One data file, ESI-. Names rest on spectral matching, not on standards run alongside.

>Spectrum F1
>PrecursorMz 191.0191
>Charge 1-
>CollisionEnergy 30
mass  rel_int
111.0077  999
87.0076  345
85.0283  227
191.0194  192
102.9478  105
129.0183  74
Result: [M-H]-, C6H8O7, O=C(O)CC(O)(CC(=O)O)C(=O)O, Citric acid [level 2]. Class: Organic acids and derivatives / Carboxylic acids and derivatives. Retention time: 13.1 min.
Peak formulas, by exact mass: 85.0283 C4H5O2-; 87.0076 C3H3O3-; 111.0077 C5H3O3- (CH4O4 lost); 129.0183 C5H5O4- (CH2O3 lost); 191.0194 C6H7O7- precursor

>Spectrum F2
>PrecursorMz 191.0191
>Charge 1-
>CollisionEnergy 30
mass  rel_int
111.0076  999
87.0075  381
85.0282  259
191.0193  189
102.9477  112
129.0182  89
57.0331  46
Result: Neutral formula C6H8O7 ([M-H]-); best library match Citric acid, SMILES O=C(O)CC(O)(CC(=O)O)C(=O)O. Retention time: 13.0 min.
Peak formulas, by exact mass: 57.0331 C3H5O-; 85.0282 C4H5O2-; 87.0075 C3H3O3-; 111.0076 C5H3O3- (CH4O4 lost); 129.0182 C5H5O4- (CH2O3 lost); 191.0193 C6H7O7- precursor

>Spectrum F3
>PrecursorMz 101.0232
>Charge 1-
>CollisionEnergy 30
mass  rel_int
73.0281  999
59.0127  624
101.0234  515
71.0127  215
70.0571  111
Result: The ion is C4H5O3-. (p = 0.91). Retention time: 13.1 min.
Peak formulas, by exact mass: 59.0127 C2H3O2- (C2H2O lost); 71.0127 C3H3O2- (CH2O lost); 73.0281 C3H5O2- (CO lost); 101.0234 C4H5O3- precursor

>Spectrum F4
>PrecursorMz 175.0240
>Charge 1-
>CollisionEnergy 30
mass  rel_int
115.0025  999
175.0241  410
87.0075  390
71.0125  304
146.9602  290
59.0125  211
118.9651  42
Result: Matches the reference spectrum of Ascorbic acid. Formula C6H8O6, ion [M-H]-, structure O=C1OC(C(O)CO)C(O)=C1O. Could also be OCC(O)c1oc(O)c(O)c1O. Retention time: 13.0 min.
Peak formulas, by exact mass: 59.0125 C2H3O2-; 71.0125 C3H3O2-; 87.0075 C3H3O3- (C3H4O3 lost); 115.0025 C4H3O4- (C2H4O2 lost); 175.0241 C6H7O6- precursor

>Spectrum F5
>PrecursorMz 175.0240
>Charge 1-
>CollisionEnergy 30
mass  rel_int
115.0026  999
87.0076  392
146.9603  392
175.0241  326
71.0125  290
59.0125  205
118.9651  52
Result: Putatively Ascorbic acid (C6H8O6, [M-H]-): O=C1OC(C(O)CO)C(O)=C1O Could also be OCC(O)c1oc(O)c(O)c1O. Class: Organoheterocyclic compounds / Dihydrofurans. Retention time: 13.1 min.
Peak formulas, by exact mass: 59.0125 C2H3O2-; 71.0125 C3H3O2-; 87.0076 C3H3O3- (C3H4O3 lost); 115.0026 C4H3O4- (C2H4O2 lost); 175.0241 C6H7O6- precursor

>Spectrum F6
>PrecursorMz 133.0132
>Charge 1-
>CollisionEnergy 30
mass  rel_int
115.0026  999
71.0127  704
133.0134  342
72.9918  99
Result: The ion is C4H5O5-. (p = 0.92). Retention time: 13.0 min.
Peak formulas, by exact mass: 71.0127 C3H3O2- (CH2O3 lost); 72.9918 C2HO3- (C2H4O2 lost); 115.0026 C4H3O4- (H2O lost); 133.0134 C4H5O5- precursor

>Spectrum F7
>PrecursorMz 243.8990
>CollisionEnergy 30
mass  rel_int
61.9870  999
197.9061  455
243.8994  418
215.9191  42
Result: Unassigned. Retention time: 13.0 min.

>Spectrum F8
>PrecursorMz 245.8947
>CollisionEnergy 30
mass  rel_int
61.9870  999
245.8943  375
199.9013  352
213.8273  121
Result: No annotation. Retention time: 13.0 min.

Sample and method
Organism or sample type: Arabidopsis thaliana
Instrument: Thermo Q Exactive HF hybrid Orbitrap
Method: HILIC amide, negative mode
Material: plant tissue
Study: Arabidopsis Nit1 knockout metabolomics
Accession: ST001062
